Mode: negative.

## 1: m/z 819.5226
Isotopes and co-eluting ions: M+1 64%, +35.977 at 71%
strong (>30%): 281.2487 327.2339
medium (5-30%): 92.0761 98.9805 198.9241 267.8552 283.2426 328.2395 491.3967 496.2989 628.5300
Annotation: C46H76O10P-; most likely C46H77O10P as [M-H]-. No structure assigned. Class: Glycerophospholipids. tR 10.3 min. Energy setting: 24.
Assigned peaks: m/z 281.2487 C18H33O2-; m/z 327.2339 C22H31O2-; m/z 491.3967 C27H55O7-

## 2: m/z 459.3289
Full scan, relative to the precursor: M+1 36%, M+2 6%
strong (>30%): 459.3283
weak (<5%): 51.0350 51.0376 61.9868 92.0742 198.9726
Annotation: Not annotated. tR 10.5 min. Energy setting: 24.

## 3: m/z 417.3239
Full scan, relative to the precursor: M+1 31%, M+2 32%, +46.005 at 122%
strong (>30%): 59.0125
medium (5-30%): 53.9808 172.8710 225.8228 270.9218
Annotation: Not annotated. tR 10.3 min. Energy setting: 24.

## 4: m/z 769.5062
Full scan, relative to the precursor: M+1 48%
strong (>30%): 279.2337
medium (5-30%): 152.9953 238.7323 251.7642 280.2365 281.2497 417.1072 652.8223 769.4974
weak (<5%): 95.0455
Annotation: Level 3: PG 18:2_18:2 | C42H75O10P | [M-H]-. tR 10.6 min. Energy setting: 24.
Assigned peaks: m/z 152.9953 C3H6O5P-; m/z 279.2337 C18H31O2-; m/z 281.2497 C18H33O2-; m/z 769.4974 C42H74O10P- (precursor)

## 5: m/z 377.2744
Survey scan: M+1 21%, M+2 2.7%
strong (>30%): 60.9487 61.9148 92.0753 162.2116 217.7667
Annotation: No confident match or formula. tR 10.1 min. Energy setting: 24.

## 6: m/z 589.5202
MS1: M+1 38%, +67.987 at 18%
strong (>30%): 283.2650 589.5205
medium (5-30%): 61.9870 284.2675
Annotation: Composition C36H70NaO4-; not identified further. Another ion of the same compound would help confirm this. tR 10.3 min. Energy setting: 24.
Assigned peaks: m/z 283.2650 C18H35O2-; m/z 589.5205 C36H70NaO4- (precursor)

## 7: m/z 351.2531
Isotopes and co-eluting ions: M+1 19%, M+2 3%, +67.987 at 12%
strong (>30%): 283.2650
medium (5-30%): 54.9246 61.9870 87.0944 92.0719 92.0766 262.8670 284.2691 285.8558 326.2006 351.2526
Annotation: Composition C19H36NaO4-; not identified further. Another ion of the same compound would help confirm this. tR 10.5 min. Energy setting: 24.
Assigned peaks: m/z 283.2650 C18H35O2- (CHNaO2 lost); m/z 351.2526 C19H36NaO4- (precursor)

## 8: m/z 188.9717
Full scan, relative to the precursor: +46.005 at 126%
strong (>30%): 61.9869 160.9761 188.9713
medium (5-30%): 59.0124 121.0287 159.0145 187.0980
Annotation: Unassigned. tR 9.7 min. Energy setting: 24.

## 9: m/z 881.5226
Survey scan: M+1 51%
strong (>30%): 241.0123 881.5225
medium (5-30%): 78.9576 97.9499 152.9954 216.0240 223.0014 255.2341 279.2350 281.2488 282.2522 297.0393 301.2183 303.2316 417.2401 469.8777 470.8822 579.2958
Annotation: Fragments are those of a phosphatidylinositol. Mass fits PI 18:1_20:5, C47H79O13P, as [M-H]-. tR 10.5 min. Energy setting: 24.
Assigned peaks: m/z 152.9954 C3H6O5P-; m/z 223.0014 C6H8O7P-; m/z 241.0123 C6H10O8P-; m/z 255.2341 C16H31O2-; m/z 281.2488 C18H33O2-; m/z 297.0393 C9H14O9P-; m/z 301.2183 C20H29O2-; m/z 579.2958 C27H48O11P-; m/z 881.5225 C47H78O13P- (precursor)

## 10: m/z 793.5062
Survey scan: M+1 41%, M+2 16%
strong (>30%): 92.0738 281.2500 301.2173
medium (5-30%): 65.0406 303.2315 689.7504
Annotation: C44H74O10P-; most likely C44H75O10P as [M-H]-. No structure assigned. tR 10.1 min. Energy setting: 24.
Assigned peaks: m/z 65.0406 C5H5-; m/z 281.2500 C18H33O2-; m/z 301.2173 C20H29O2-

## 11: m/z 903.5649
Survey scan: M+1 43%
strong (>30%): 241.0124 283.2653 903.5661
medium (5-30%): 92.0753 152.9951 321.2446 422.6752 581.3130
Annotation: Composition C47H84O14P-; not identified further. tR 10.5 min. Energy setting: 24.
Assigned peaks: m/z 152.9951 C3H6O5P-; m/z 241.0124 C6H10O8P-; m/z 283.2653 C18H35O2-; m/z 321.2446 C20H33O3-; m/z 903.5661 C47H84O14P- (precursor)

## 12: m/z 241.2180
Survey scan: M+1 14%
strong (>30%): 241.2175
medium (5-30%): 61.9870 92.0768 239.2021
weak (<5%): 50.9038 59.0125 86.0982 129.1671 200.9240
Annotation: No confident match or formula. tR 10.0 min. Energy setting: 24.

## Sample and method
Organism or sample type: Homo sapiens
Instrument: Thermo Q Exactive Orbitrap
Genotype: IFITM3 overexpression
Strain: THP1
Material: cultured cells
Sample metadata: group: THP1 Oe-IFITM3; chromatography: Reversed phase; ACQUITY UPLC HSS T3 (150 x 2.1mm,1.8um)
Data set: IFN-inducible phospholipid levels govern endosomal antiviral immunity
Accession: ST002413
